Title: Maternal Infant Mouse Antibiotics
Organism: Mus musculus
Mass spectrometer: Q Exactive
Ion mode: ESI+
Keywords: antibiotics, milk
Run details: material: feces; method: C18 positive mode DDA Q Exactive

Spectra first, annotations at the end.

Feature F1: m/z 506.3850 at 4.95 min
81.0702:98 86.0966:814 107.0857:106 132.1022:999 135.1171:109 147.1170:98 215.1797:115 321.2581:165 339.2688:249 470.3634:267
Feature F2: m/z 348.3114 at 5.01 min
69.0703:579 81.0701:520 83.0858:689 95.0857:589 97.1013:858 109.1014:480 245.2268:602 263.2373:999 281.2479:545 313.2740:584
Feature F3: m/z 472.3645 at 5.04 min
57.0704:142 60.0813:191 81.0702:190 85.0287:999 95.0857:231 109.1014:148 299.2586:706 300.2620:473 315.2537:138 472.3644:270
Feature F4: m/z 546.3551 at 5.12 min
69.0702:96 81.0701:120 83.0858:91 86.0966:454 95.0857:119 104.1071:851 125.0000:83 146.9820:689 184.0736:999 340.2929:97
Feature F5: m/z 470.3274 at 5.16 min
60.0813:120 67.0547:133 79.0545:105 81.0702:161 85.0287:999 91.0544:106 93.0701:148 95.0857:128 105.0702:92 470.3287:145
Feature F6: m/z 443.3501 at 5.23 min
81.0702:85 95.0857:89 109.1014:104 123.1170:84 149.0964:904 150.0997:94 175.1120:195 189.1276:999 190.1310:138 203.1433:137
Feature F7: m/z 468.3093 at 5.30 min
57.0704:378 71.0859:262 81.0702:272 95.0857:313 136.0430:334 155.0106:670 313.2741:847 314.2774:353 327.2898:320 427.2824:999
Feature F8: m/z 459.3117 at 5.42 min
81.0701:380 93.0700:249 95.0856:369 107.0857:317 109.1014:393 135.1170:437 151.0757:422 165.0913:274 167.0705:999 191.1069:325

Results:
F1 (506.3850): Likely formula C30H51NO5 ([M+H]+, ion C30H52NO5+). Likely class: Steroids and steroid derivatives. Confidence 0.98.
Chance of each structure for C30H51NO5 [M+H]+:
leucinodeoxycholic acid, CC(C)CC(NC(=O)CCC(C)C1CCC2C3CCC4CC(O)CCC4(C)C3CC(O)C12C)C(=O)O (0.49)
Ile-DCA, CCC(C)C(NC(=O)CCC(C)C1CCC2C3CCC4CC(O)CCC4(C)C3CC(O)C12C)C(=O)O (0.11)
Leucine conjugated chenodeoxycholic acid, CC(C)CC(NC(=O)CCC(C)C1CCC2C3C(O)CC4CC(O)CCC4(C)C3CCC12C)C(=O)O (0.03)
something else (0.37)
Peak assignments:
81.0702 C6H9+
86.0966 C5H12N+
107.0857 C8H11+
132.1022 C6H14NO2+
135.1171 C10H15+
147.1170 C11H15+
215.1797 C16H23+
470.3634 C30H48NO3+ (loss of 2 H2O)
F2 (348.3114): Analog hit: Neodihydroprotolichesterinic acid | CC1C(=O)OC(CCCCCCCCCC(C)(C)C)C1C(=O)O | [M+NH4]+ | delta +4.0313 | +H4. Likely C19H38O4, observed as [M+NH4]+. The link is tentative.
Peak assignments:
69.0703 C5H9+
81.0701 C6H9+
83.0858 C6H11+
95.0857 C7H11+
97.1013 C7H13+
109.1014 C8H13+
245.2268 C18H29+
263.2373 C18H31O+ (loss of CH11NO3)
281.2479 C18H33O2+ (loss of CH9NO2)
313.2740 C19H37O3+ (loss of H2O + NH3)
F3 (472.3645): acylcarnitine; CAR 19:1;O2; C26H49NO6; [M+H]+. Only the carbons, unsaturation and extra oxygens of the chain are known.
Peak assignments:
57.0704 C4H9+
60.0813 C3H10N+
81.0702 C6H9+
85.0287 C4H5O2+
95.0857 C7H11+
109.1014 C8H13+
299.2586 C18H35O3+
315.2537 C18H35O4+
472.3644 C26H50NO6+ precursor
F4 (546.3551): Ion formula C28H53NO7P+; adduct and structure open.
Peak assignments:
69.0702 C5H9+
81.0701 C6H9+
83.0858 C6H11+
86.0966 C5H12N+
95.0857 C7H11+
104.1071 C5H14NO+
125.0000 C2H6O4P+
184.0736 C5H15NO4P+
F5 (470.3274): Ion formula C29H44NO4+; adduct and structure open. Likely class: Fatty Acyls.
Peak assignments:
60.0813 C3H10N+
67.0547 C5H7+
79.0545 C6H7+
81.0702 C6H9+
85.0287 C4H5O2+
91.0544 C7H7+
93.0701 C7H9+
95.0857 C7H11+
105.0702 C8H9+
470.3287 C29H44NO4+ precursor
F6 (443.3501): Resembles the [M+H]+ spectrum of FA 18:1 amide of lysine (m/z 411.3581); the precursor differs by +O2. Ion C24H47N2O5+, neutral C24H46N2O5. The scaffold is a hypothesis.
Peak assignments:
81.0702 C6H9+
95.0857 C7H11+
109.1014 C8H13+
123.1170 C9H15+
149.0964 C10H13O+
175.1120 C12H15O+
189.1276 C13H17O+
203.1433 C14H19O+
F7 (468.3093): Ion formula C22H47NO7P+; adduct and structure open.
Peak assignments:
57.0704 C4H9+
71.0859 C5H11+
81.0702 C6H9+
95.0857 C7H11+
155.0106 C3H8O5P+
313.2741 C19H37O3+
327.2898 C20H39O3+
427.2824 C20H44O7P+ (loss of C2H3N)
F8 (459.3117): Ion formula C28H43O5+; adduct and structure open. Likely class: Prenol lipids. Confidence 0.95.
Peak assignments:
81.0701 C6H9+
93.0700 C7H9+
95.0856 C7H11+
107.0857 C8H11+
109.1014 C8H13+
135.1170 C10H15+
151.0757 C9H11O2+
165.0913 C10H13O2+
167.0705 C9H11O3+
191.1069 C12H15O2+
